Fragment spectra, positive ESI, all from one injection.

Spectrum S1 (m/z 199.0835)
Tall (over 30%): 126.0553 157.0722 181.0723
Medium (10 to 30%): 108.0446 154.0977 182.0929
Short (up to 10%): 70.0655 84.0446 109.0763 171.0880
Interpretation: Likely formula C7H10N4O3 ([M+H]+, ion C7H11N4O3+). Retention time: 19 s.
Possible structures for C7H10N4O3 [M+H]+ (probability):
  5-Acetylamino-6-amino-3-methyluracil, CC(=O)Nc1c(N)[nH]c(=O)n(C)c1=O, p=0.35
  6-Amino-5-formamido-1,3-dimethyluracil, Cn1c(N)c(NC=O)c(=O)n(C)c1=O, p=0.05
  not listed, p=0.60
Fragment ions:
  181.0723 = C7H9N4O2+ loss of H2O
  171.0880 = C6H11N4O2+ loss of CO
  157.0722 = C5H9N4O2+ loss of C2H2O
  126.0553 = C6H8NO2+ loss of CH3N3O
  109.0763 = C6H9N2+ loss of CH2N2O3
  108.0446 = C6H6NO+ loss of CH5N3O2
  84.0446 = C4H6NO+
  70.0655 = C4H8N+

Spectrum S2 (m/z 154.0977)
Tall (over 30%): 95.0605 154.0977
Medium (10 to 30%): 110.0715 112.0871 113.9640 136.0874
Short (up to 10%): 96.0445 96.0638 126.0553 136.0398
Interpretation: Formula C7H11N3O, ion [M+H]+. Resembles N-Acetylhistamine (CC(O)=NCCc1cnc[nH]1) but not peak for peak; possibly an isomer. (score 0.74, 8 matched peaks). Retention time: 17 s.
Fragment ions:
  154.0977 = precursor
  136.0874 = C7H10N3+ loss of H2O
  112.0871 = C5H10N3+ loss of C2H2O
  95.0605 = C5H7N2+ loss of C2H5NO

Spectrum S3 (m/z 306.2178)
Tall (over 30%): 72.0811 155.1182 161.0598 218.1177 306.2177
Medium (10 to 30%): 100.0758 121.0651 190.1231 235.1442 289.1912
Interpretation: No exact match. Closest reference: a known compound, NCCCCNCCCNC(=O)C=Cc1ccccc1 ([M+H]+ 276.2070), shifted by +30.0106 (+CH2O). That gives C17H27N3O2 ([M+H]+). The link is tentative. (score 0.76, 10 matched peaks). Retention time: 36 s.
Fragment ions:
  306.2177 = precursor
  289.1912 = C17H25N2O2+ loss of NH3
  235.1442 = C13H19N2O2+ loss of C4H9N
  218.1177 = C13H16NO2+ loss of C4H12N2
  161.0598 = C10H9O2+
  72.0811 = C4H10N+

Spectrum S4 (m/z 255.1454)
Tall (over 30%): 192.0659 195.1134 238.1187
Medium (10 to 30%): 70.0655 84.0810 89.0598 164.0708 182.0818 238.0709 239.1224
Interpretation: Composition C11H19N4O3+; not identified further. Retention time: 32 s.
Fragment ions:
  238.1187 = C11H16N3O3+ loss of NH3
  195.1134 = C10H15N2O2+ loss of CH4N2O
  182.0818 = C9H12NO3+ loss of C2H7N3
  164.0708 = C9H10NO2+ loss of C2H9N3O
  84.0810 = C5H10N+
  70.0655 = C4H8N+

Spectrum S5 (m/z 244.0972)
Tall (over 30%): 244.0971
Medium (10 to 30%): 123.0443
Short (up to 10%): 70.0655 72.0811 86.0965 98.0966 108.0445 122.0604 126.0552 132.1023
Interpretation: Likely formula C14H13NO3 ([M+H]+, ion C14H14NO3+). Retention time: 39 s.
Fragment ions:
  244.0971 = precursor
  126.0552 = C6H8NO2+
  123.0443 = C7H7O2+
  122.0604 = C7H8NO+
  108.0445 = C6H6NO+
  70.0655 = C4H8N+

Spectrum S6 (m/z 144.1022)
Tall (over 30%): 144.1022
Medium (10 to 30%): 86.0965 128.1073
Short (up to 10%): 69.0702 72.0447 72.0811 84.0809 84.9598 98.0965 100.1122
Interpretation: Composition C7H14NO2+; not identified further. Retention time: 15 s.
Fragment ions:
  144.1022 = precursor
  100.1122 = C6H14N+ loss of CO2
  98.0965 = C6H12N+ loss of CH2O2
  86.0965 = C5H12N+ loss of C2H2O2
  84.0809 = C5H10N+ loss of C2H4O2
  72.0811 = C4H10N+ loss of C3H4O2
  72.0447 = C3H6NO+ loss of C4H8O
  69.0702 = C5H9+ loss of C2H5NO2

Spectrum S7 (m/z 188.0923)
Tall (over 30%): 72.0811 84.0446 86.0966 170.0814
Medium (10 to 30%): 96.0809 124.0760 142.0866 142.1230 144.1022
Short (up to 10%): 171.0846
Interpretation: Composition C8H14NO4+; not identified further. Likely class: Carboxylic acids and derivatives. Retention time: 23 s.
Fragment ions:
  170.0814 = C8H12NO3+ loss of H2O
  144.1022 = C7H14NO2+ loss of CO2
  142.0866 = C7H12NO2+ loss of CH2O2
  124.0760 = C7H10NO+ loss of CH2O2 + H2O
  96.0809 = C6H10N+ loss of C2H4O4
  86.0966 = C5H12N+
  84.0446 = C4H6NO+
  72.0811 = C4H10N+

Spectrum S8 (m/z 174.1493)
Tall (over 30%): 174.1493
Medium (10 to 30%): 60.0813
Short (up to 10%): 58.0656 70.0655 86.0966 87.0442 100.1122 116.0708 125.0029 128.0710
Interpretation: Composition C9H20NO2+; not identified further. Retention time: 25 s.
Fragment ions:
  174.1493 = precursor
  116.0708 = C5H10NO2+ loss of C4H10
  100.1122 = C6H14N+ loss of C3H6O2
  87.0442 = C4H7O2+ loss of C5H13N
  86.0966 = C5H12N+ loss of C4H8O2
  70.0655 = C4H8N+
  60.0813 = C3H10N+
  58.0656 = C3H8N+

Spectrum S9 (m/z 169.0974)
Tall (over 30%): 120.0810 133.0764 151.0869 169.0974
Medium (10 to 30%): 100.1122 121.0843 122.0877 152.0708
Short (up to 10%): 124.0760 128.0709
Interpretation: Likely formula C8H12N2O2 ([M+H]+, ion C8H13N2O2+). Retention time: 29 s.
Possible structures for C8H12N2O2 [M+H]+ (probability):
  2-[5-(2-hydroxyethyl)pyrazin-2-yl]ethanol, OCCc1cnc(CCO)cn1, p=0.30
  2-[3-(2-hydroxyethyl)pyrazin-2-yl]ethanol, OCCc1nccnc1CCO, p=0.11
  not listed, p=0.59
Fragment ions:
  169.0974 = precursor
  152.0708 = C8H10NO2+ loss of NH3
  151.0869 = C8H11N2O+ loss of H2O
  133.0764 = C8H9N2+ loss of 2 H2O
  128.0709 = C6H10NO2+ loss of C2H3N
  124.0760 = C7H10NO+ loss of CH3NO

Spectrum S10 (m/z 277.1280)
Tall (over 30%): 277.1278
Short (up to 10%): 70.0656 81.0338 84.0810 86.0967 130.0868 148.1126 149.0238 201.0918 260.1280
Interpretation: Composition C11H18N4NaO3+; not identified further. Another ion of the same compound would help confirm this. Retention time: 32 s.
Fragment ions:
  277.1278 = precursor
  149.0238 = C8H5O3+
  148.1126 = C10H14N+
  130.0868 = C6H12NO2+
  86.0967 = C5H12N+
  84.0810 = C5H10N+
  81.0338 = C5H5O+
  70.0656 = C4H8N+

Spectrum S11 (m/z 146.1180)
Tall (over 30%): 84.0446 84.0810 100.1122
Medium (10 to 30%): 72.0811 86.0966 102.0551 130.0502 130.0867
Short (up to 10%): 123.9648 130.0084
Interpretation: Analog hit: a known compound | CC(O)CNC(C)C(=O)O | [M+H]+ | delta -1.9793 | +CH2 -O. That gives C7H15NO2 ([M+H]+). The formula is firmer than the structure. Retention time: 44 s.
Fragment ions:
  130.0867 = C6H12NO2+ loss of CH4
  102.0551 = C4H8NO2+ loss of C3H8
  100.1122 = C6H14N+ loss of CH2O2
  86.0966 = C5H12N+ loss of C2H4O2
  84.0810 = C5H10N+ loss of C2H6O2
  84.0446 = C4H6NO+ loss of C3H10O
  72.0811 = C4H10N+ loss of C3H6O2

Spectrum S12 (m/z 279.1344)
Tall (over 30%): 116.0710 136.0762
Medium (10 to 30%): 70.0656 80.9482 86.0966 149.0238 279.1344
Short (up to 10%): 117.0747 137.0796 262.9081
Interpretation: Likely formula C14H18N2O4 ([M+H]+, ion C14H19N2O4+). Likely class: Carboxylic acids and derivatives. Retention time: 42 s.
Possible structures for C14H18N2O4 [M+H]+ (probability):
  tyrosyl-proline, NC(Cc1ccc(O)cc1)C(=O)N1CCCC1C(=O)O, p=0.30
  not listed, p=0.70
Fragment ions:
  279.1344 = precursor
  149.0238 = C8H5O3+
  136.0762 = C8H10NO+
  116.0710 = C5H10NO2+
  86.0966 = C5H12N+
  70.0656 = C4H8N+

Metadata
Species: Homo sapiens
Acquired on: Q Exactive
Preparation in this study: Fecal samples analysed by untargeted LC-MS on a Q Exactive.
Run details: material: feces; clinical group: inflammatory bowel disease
Data set: IBD Stool Samples Metabolomics
